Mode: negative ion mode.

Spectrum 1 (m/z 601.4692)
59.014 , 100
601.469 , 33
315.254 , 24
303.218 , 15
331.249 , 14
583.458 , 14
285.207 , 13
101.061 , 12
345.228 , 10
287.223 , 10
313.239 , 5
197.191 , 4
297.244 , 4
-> Likely formula C34H66O8 ([M-H]-, ion C34H65O8-). CE 27.5.
Fragment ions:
- 601.469 precursor
- 583.458 C34H63O7-
- 345.228 C18H33O6-
- 331.249 C18H35O5-
- 315.254 C18H35O4-
- 313.239 C18H33O4-
- 303.218 C16H31O5-
- 297.244 C18H33O3-
- 287.223 C16H31O4-
- 285.207 C16H29O4-
- 197.191 C13H25O-
- 101.061 C5H9O2-
- 59.014 C2H3O2-

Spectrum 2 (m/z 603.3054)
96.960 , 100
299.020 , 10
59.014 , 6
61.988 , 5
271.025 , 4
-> Unknown. CE 27.5.

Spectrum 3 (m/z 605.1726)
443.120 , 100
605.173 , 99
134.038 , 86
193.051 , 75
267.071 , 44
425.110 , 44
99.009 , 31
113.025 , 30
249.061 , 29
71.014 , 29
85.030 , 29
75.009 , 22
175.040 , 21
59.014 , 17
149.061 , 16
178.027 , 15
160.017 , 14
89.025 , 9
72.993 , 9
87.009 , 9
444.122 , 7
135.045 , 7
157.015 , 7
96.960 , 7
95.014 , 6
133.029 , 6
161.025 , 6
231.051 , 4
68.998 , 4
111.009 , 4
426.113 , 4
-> Likely formula C25H34O17 ([M-H]-, ion C25H33O17-). CE 27.5.
Fragment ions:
- 605.173 precursor
- 443.120 C19H23O12-
- 425.110 C19H21O11-
- 249.061 C9H13O8-
- 231.051 C9H11O7-
- 193.051 C10H9O4-
- 178.027 C9H6O4-•
- 175.040 C10H7O3-
- 161.025 C9H5O3-
- 157.015 C6H5O5-
- 149.061 C9H9O2-
- 135.045 C8H7O2-
- 134.038 C8H6O2-•
- 133.029 C8H5O2-
- 113.025 C5H5O3-
- 111.009 C5H3O3-
- 99.009 C4H3O3-
- 95.014 C5H3O2-
- 89.025 C3H5O3-
- 87.009 C3H3O3-
- 85.030 C4H5O2-
- 75.009 C2H3O3-
- 72.993 C2HO3-
- 71.014 C3H3O2-
- 68.998 C3HO2-
- 59.014 C2H3O2-

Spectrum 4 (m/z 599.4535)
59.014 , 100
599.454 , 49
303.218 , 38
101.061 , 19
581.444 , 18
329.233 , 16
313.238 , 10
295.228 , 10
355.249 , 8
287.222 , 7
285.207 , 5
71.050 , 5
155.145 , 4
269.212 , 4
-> Likely formula C34H64O8 ([M-H]-, ion C34H63O8-). CE 27.5.
Fragment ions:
- 599.454 precursor
- 581.444 C34H61O7-
- 355.249 C20H35O5-
- 329.233 C18H33O5-
- 313.238 C18H33O4-
- 303.218 C16H31O5-
- 295.228 C18H31O3-
- 285.207 C16H29O4-
- 269.212 C16H29O3-
- 155.145 C10H19O-
- 101.061 C5H9O2-
- 71.050 C4H7O-
- 59.014 C2H3O2-

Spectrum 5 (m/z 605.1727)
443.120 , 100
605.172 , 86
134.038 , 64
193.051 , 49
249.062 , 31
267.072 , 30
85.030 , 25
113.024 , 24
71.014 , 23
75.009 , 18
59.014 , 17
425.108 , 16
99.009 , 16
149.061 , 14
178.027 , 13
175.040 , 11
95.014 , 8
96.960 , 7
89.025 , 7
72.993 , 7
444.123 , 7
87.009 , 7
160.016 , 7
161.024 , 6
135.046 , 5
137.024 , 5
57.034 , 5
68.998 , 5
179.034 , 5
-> Likely formula C25H34O17 ([M-H]-, ion C25H33O17-). CE 27.5.
Fragment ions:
- 605.172 precursor
- 443.120 C19H23O12-
- 425.108 C19H21O11-
- 249.062 C9H13O8-
- 193.051 C10H9O4-
- 178.027 C9H6O4-•
- 175.040 C10H7O3-
- 161.024 C9H5O3-
- 149.061 C9H9O2-
- 137.024 C7H5O3-
- 135.046 C8H7O2-
- 134.038 C8H6O2-•
- 113.024 C5H5O3-
- 99.009 C4H3O3-
- 95.014 C5H3O2-
- 89.025 C3H5O3-
- 87.009 C3H3O3-
- 85.030 C4H5O2-
- 75.009 C2H3O3-
- 72.993 C2HO3-
- 71.014 C3H3O2-
- 68.998 C3HO2-
- 59.014 C2H3O2-
- 57.034 C3H5O-

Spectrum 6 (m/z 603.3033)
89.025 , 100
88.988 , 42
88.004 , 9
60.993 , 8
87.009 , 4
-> Level 4: C29H47O13-. CE 27.5.
Fragment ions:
- 89.025 C3H5O3-
- 88.988 C2HO4-
- 87.009 C3H3O3-
- 60.993 CHO3-

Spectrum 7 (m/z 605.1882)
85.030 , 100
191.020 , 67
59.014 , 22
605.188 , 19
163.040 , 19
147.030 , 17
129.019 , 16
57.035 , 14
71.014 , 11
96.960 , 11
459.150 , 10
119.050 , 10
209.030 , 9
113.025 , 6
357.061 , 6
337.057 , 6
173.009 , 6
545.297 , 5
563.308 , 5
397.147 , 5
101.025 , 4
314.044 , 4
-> Best ion formula, uncertain: C29H33O14-. CE 27.5.
Fragment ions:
- 605.188 precursor
- 459.150 C20H27O12-
- 357.061 C18H13O8-
- 337.057 C15H13O9-
- 209.030 C6H9O8-
- 191.020 C6H7O7-
- 173.009 C6H5O6-
- 163.040 C9H7O3-
- 147.030 C5H7O5-
- 129.019 C5H5O4-
- 119.050 C8H7O-
- 113.025 C5H5O3-
- 101.025 C4H5O3-
- 85.030 C4H5O2-
- 71.014 C3H3O2-
- 59.014 C2H3O2-
- 57.035 C3H5O-

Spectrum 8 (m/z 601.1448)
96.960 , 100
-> No annotation. CE 27.5.

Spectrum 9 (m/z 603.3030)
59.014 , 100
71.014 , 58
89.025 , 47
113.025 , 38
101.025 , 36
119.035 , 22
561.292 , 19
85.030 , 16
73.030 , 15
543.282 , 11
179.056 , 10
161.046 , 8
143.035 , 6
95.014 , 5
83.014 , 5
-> The ion is C29H47O13-. CE 27.5.
Fragment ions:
- 561.292 C27H45O12-
- 543.282 C27H43O11-
- 179.056 C6H11O6-
- 161.046 C6H9O5-
- 143.035 C6H7O4-
- 119.035 C4H7O4-
- 113.025 C5H5O3-
- 101.025 C4H5O3-
- 95.014 C5H3O2-
- 89.025 C3H5O3-
- 85.030 C4H5O2-
- 83.014 C4H3O2-
- 73.030 C3H5O2-
- 71.014 C3H3O2-
- 59.014 C2H3O2-

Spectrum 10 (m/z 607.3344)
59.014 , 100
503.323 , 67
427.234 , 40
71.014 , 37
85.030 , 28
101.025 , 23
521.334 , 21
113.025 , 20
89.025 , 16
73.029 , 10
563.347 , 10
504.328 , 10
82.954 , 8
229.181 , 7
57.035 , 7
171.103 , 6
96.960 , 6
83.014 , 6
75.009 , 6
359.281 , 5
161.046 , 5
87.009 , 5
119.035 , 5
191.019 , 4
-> The ion is C29H51O13-. CE 27.5.
Fragment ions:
- 521.334 C26H49O10-
- 503.323 C26H47O9-
- 427.234 C22H35O8-
- 359.281 C20H39O5-
- 229.181 C13H25O3-
- 191.019 C6H7O7-
- 171.103 C9H15O3-
- 161.046 C6H9O5-
- 119.035 C4H7O4-
- 113.025 C5H5O3-
- 101.025 C4H5O3-
- 89.025 C3H5O3-
- 87.009 C3H3O3-
- 85.030 C4H5O2-
- 83.014 C4H3O2-
- 75.009 C2H3O3-
- 73.029 C3H5O2-
- 71.014 C3H3O2-
- 59.014 C2H3O2-
- 57.035 C3H5O-

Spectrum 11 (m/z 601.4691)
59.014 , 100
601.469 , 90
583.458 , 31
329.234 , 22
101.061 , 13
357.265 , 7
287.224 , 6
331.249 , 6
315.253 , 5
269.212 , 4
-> Likely formula C34H66O8 ([M-H]-, ion C34H65O8-). CE 27.5.
Fragment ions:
- 601.469 precursor
- 583.458 C34H63O7-
- 357.265 C20H37O5-
- 331.249 C18H35O5-
- 329.234 C18H33O5-
- 287.224 C16H31O4-
- 269.212 C16H29O3-
- 101.061 C5H9O2-
- 59.014 C2H3O2-

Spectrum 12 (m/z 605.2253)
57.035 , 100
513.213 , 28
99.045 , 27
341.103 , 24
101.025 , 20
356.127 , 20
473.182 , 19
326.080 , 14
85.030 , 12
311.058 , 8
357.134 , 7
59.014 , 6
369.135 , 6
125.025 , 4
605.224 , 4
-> Likely formula C30H38O13 ([M-H]-, ion C30H37O13-). CE 27.5.
Fragment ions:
- 605.224 precursor
- 513.213 C28H33O9-
- 473.182 C25H29O9-
- 369.135 C21H21O6-
- 357.134 C20H21O6-
- 356.127 C20H20O6-•
- 341.103 C19H17O6-
- 326.080 C18H14O6-•
- 125.025 C6H5O3-
- 101.025 C4H5O3-
- 99.045 C5H7O2-
- 85.030 C4H5O2-
- 59.014 C2H3O2-
- 57.035 C3H5O-

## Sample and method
Source given for the study: Rhynchosia volubilis
Acquired on: Q Exactive
Study: Reference metabolome of Rhynchosia volubilis, several tissues, redundant spectra removed
